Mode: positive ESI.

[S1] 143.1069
over 40%	125.0971 [C8H13O+ (H2O lost)] 143.1069 [C8H15O2+ precursor]
10 to 40%	84.9604 97.1006 [C7H13+ (CH2O2 lost)] 107.0873 125.9887
up to 10%	81.0745 85.0632 91.0564 96.9466 97.9905 98.0637 113.9651 115.0903 118.9594 127.0509 128.9561 131.0356 131.0690 138.9855 139.0512 139.9835
Interpretation: Ion formula C8H15O2+; adduct and structure open. (p = 0.99). RT = 96 s.
Structure candidates for C8H14O2 [M+H]+, most likely first: 0.10 CCCC1CCCC(=O)O1; 0.06 4-butyloxolan-2-one, CCCCC1COC(=O)C1; 0.84 other

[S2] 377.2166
over 40%	171.1019 [C9H15O3+] 189.1127 [C9H17O4+]
10 to 40%	97.1009 [C7H13+] 125.0960 [C8H13O+] 190.1136
up to 10%	143.1064 [C8H15O2+] 172.1072 179.0708 [C10H11O3+]
Interpretation: Ion formula C18H33O8+; adduct and structure open. Class: Fatty Acyls. (p = 1.00). RT = 193 s

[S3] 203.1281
over 40%	139.1112 [C9H15O+ (CH2O2 + H2O lost)] 185.1181 [C10H17O3+ (H2O lost)] 203.1284 [C10H19O4+ precursor]
10 to 40%	111.1174 [C8H15+ (C2H4O4 lost)] 121.1012 [C9H13+ (CH6O4 lost)]
up to 10%	83.0848 [C6H11+] 93.0722 97.0655 [C6H9O+] 97.1003 [C7H13+] 102.0973 121.1204 129.0782 149.0907 168.0560 171.0825 173.8764 179.9398 180.0839 181.0670 186.1220 193.0491 195.0876
Interpretation: Ion formula C10H19O4+; adduct and structure open. (p = 1.00). RT = 215 s

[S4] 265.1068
over 40%	173.0590 [C11H9O2+ (C3H8O3 lost)] 205.0866 [C12H13O3+ (C2H4O2 lost)] 217.0851 [C13H13O3+ (CH4O2 lost)]
10 to 40%	115.0520 143.0512 145.0661 [C10H9O+] 149.1404 159.1185 [C12H15+] 167.0703 [C9H11O3+ (C5H6O2 lost)] 187.0765 [C12H11O2+ (C2H6O3 lost)] 190.0626 191.0625 202.0607 203.0669 205.1216 206.0898 223.0974 [C12H15O4+ (C2H2O lost)] 235.0943 249.1444 265.1057 [C14H17O5+ precursor]
up to 10%	192.0669 243.0758
Interpretation: Ion formula C14H17O5+; adduct and structure open. (p = 1.00). RT = 224 s

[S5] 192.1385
over 40%	119.0487 [C8H7O+ (C4H11N lost)] 192.1384 [C12H18NO+ precursor]
up to 10%	91.0568 100.0786 105.9786 109.0232 110.9750 115.0093 117.0718 119.0875 120.0523 123.1153 133.1004 [C10H13+ (C2H5NO lost)] 136.0851 144.0779 146.0319 149.1331 [C11H17+ (HNCO lost)] 165.0642 175.0976 181.0777 182.0502 188.9482
Interpretation: Ion formula C12H18NO+; adduct and structure open. Class: Benzene and substituted derivatives. (p = 1.00). RT = 262 s

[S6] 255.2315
over 40%	219.2119 [C16H27+ (2 H2O lost)] 237.2201 [C16H29O+ (H2O lost)]
10 to 40%	81.0705 [C6H9+] 85.0990 97.1017 [C7H13+] 109.0990 113.0955 [C7H13O+] 123.1144 125.0966 [C8H13O+] 135.1174 [C10H15+] 153.1272 [C10H17O+] 163.0744 171.1413 172.0989 181.1606 185.1559 213.1779 220.2178 237.1851 238.2262 239.1459 255.2330 [C16H31O2+ precursor]
Interpretation: Ion formula C16H31O2+; adduct and structure open. (p = 1.00). RT = 350 s

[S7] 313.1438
over 40%	91.0548 [C7H7+] 149.0236 [C8H5O3+] 149.0596 [C9H9O2+] 205.0834
10 to 40%	92.0596 105.0348 [C7H5O+] 291.1458 311.3066
up to 10%	111.0737 111.1177 [C8H15+] 121.0419 123.0794 [C8H11O+] 136.9379 137.0961 [C9H13O+] 139.1477 141.1247 149.0840 154.1301 155.0812 157.0614 273.2265 305.7178
Interpretation: Likely formula C19H20O4 ([M+H]+, ion C19H21O4+). (p = 0.99). RT = 381 s.
Structure candidates for C19H20O4 [M+H]+, most likely first: 0.32 Benzyl butyl phthalate, CCCCOC(=O)c1ccccc1C(=O)OCc1ccccc1; 0.16 Neopentyl glycol dibenzoate, CC(C)(COC(=O)c1ccccc1)COC(=O)c1ccccc1; 0.52 other

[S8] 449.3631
over 40%	413.3435 [C28H45O2+ (2 H2O lost)] 431.3535 [C28H47O3+ (H2O lost)] 432.3549
10 to 40%	81.0720 95.0851 [C7H11+] 135.1200 149.1332 [C11H17+] 150.0631 159.1205 167.1074 [C10H15O2+] 203.1776 227.1833 241.2197 319.2643 [C21H35O2+] 367.3432 371.3293 [C26H43O+ (C2H6O3 lost)] 385.3517 395.3323 [C28H43O+ (3 H2O lost)] 396.3281 414.3405 414.3731 449.3640 [C28H49O4+ precursor]
Interpretation: Ion formula C28H49O4+; adduct and structure open. (p = 0.95). RT = 389 s.
Structure candidates for C28H48O4 [M+H]+, most likely first: 0.10 Typhasterol, CC(C)C(C)C(O)C(O)C(C)C1CCC2C3CC(=O)C4CC(O)CCC4(C)C3CCC12C; 0.04 CC(C)CCCC(C)C1CCC2C(CC(=O)O)C(C3(C)CCC(O)CC3=O)CCC2(C)C1; 0.03 CC(CCC(C)C(C)(C)O)C1CCC2C3CC(=O)C4(O)CC(O)CCC4(C)C3CCC12C; 0.83 other

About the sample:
Species: Homo sapiens
MS platform: maXis (Bruker Daltonics maXis series)
Preparation in this study: Stool swab extraction in 96-well plates; C18 reversed-phase LC-MS/MS, positive mode, maXis QTOF.
Sample: material: human stool
Dataset: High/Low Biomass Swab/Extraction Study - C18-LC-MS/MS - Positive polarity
Tags: HighBiomass, LowBiomass
